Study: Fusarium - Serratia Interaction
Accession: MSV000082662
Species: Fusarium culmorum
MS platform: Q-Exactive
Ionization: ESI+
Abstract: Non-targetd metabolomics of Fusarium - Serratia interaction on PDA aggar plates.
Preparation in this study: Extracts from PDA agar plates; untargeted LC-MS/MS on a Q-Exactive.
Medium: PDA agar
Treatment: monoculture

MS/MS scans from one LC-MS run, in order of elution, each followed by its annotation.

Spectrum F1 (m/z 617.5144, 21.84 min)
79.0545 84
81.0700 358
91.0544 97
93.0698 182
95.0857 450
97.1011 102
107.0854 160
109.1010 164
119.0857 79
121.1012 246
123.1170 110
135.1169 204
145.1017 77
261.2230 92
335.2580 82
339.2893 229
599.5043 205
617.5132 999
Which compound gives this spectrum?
Tentative composition C39H69O5+. Estimated probability 0.70.
Annotated peaks: 617.5132: C39H69O5+ precursor | 599.5043: C39H67O4+ (loss of H2O) | 339.2893: C21H39O3+ | 335.2580: C21H35O3+ | 145.1017: C11H13+ | 135.1169: C10H15+ | 123.1170: C9H15+ | 121.1012: C9H13+ | 119.0857: C9H11+ | 109.1010: C8H13+ | 107.0854: C8H11+ | 97.1011: C7H13+ | 95.0857: C7H11+ | 93.0698: C7H9+ | 91.0544: C7H7+ | 81.0700: C6H9+ | 79.0545: C6H7+

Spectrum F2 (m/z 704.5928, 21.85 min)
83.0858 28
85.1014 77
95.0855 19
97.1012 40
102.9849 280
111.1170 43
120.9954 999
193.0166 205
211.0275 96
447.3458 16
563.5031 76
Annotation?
No annotation.

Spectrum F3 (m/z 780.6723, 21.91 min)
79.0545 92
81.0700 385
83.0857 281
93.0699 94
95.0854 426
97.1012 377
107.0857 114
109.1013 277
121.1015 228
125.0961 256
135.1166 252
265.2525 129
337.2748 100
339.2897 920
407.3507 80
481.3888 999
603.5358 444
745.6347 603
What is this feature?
Ion C47H90NO7+, likely [M+NH4]+ of C47H86O7; structure open. Estimated probability 0.98.
Annotated peaks: 745.6347: C47H85O6+ (loss of H2O + NH3) | 603.5358: C39H71O4+ | 481.3888: C29H53O5+ | 407.3507: C26H47O3+ | 339.2897: C21H39O3+ | 337.2748: C21H37O3+ | 265.2525: C18H33O+ | 135.1166: C10H15+ | 125.0961: C8H13O+ | 121.1015: C9H13+ | 109.1013: C8H13+ | 107.0857: C8H11+ | 97.1012: C7H13+ | 95.0854: C7H11+ | 93.0699: C7H9+ | 83.0857: C6H11+ | 81.0700: C6H9+ | 79.0545: C6H7+

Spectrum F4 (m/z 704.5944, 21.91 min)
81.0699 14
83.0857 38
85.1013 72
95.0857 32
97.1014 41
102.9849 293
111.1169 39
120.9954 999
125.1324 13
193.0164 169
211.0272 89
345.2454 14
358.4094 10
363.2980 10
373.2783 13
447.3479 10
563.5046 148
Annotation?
Not annotated.

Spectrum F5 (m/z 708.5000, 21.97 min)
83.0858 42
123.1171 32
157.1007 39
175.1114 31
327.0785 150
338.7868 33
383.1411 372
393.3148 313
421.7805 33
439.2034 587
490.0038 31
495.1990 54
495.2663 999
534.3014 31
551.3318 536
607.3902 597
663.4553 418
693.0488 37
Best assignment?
Unassigned.

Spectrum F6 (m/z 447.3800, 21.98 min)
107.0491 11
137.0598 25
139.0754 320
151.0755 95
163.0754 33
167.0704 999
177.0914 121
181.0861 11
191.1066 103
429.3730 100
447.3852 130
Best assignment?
No annotation.

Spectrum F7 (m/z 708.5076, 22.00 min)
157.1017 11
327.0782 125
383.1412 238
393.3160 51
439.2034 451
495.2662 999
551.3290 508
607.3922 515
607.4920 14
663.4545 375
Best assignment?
No annotation.

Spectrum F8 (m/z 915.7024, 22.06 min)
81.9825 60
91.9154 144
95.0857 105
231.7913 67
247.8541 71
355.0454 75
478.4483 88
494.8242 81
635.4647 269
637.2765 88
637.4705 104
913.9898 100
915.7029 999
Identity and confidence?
Unknown.

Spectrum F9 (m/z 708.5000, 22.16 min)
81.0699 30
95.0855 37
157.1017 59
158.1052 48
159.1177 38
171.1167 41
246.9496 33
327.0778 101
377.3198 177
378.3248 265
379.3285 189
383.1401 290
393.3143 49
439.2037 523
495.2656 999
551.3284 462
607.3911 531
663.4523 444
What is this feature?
No confident match or formula.

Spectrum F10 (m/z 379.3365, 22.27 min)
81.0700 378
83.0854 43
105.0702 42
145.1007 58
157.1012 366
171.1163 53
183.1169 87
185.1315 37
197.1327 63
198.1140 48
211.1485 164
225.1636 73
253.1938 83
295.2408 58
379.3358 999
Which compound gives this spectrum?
The ion is C28H43+. Estimated probability 0.92.
Annotated peaks: 379.3358: C28H43+ precursor | 295.2408: C22H31+ (loss of C6H12) | 225.1636: C17H21+ | 211.1485: C16H19+ | 197.1327: C15H17+ | 183.1169: C14H15+ | 171.1163: C13H15+ | 157.1012: C12H13+ | 145.1007: C11H13+ | 105.0702: C8H9+ | 83.0854: C6H11+ | 81.0700: C6H9+

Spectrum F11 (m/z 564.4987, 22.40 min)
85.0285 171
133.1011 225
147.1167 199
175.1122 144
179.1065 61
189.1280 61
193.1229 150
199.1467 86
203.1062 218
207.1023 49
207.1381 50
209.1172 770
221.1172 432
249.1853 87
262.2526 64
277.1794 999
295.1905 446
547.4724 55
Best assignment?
Ion C35H66NO4+, likely [M+NH4]+ of C35H62O4; structure open. Estimated probability 0.97.
Annotated peaks: 547.4724: C35H63O4+ (loss of NH3) | 295.1905: C17H27O4+ | 277.1794: C17H25O3+ | 262.2526: C18H32N+ | 249.1853: C16H25O2+ | 221.1172: C13H17O3+ | 209.1172: C12H17O3+ | 207.1381: C13H19O2+ | 207.1023: C12H15O3+ | 203.1062: C13H15O2+ | 193.1229: C12H17O2+ | 189.1280: C13H17O+ | 179.1065: C11H15O2+ | 175.1122: C12H15O+ | 147.1167: C11H15+ | 133.1011: C10H13+ | 85.0285: C4H5O2+

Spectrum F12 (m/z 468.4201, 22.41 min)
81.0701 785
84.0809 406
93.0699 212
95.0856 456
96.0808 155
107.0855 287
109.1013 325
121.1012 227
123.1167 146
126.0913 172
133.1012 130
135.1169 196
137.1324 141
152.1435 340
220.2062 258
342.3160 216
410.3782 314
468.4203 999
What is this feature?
Ion C32H54NO+, likely [M+H]+ of C32H53NO; structure open. Class: Prenol lipids. Estimated probability 0.86.
Annotated peaks: 468.4203: C32H54NO+ precursor | 410.3782: C29H48N+ (loss of C3H6O) | 342.3160: C24H40N+ | 220.2062: C15H26N+ | 152.1435: C10H18N+ | 137.1324: C10H17+ | 135.1169: C10H15+ | 133.1012: C10H13+ | 126.0913: C7H12NO+ | 123.1167: C9H15+ | 121.1012: C9H13+ | 109.1013: C8H13+ | 107.0855: C8H11+ | 96.0808: C6H10N+ | 95.0856: C7H11+ | 93.0699: C7H9+ | 84.0809: C5H10N+ | 81.0701: C6H9+
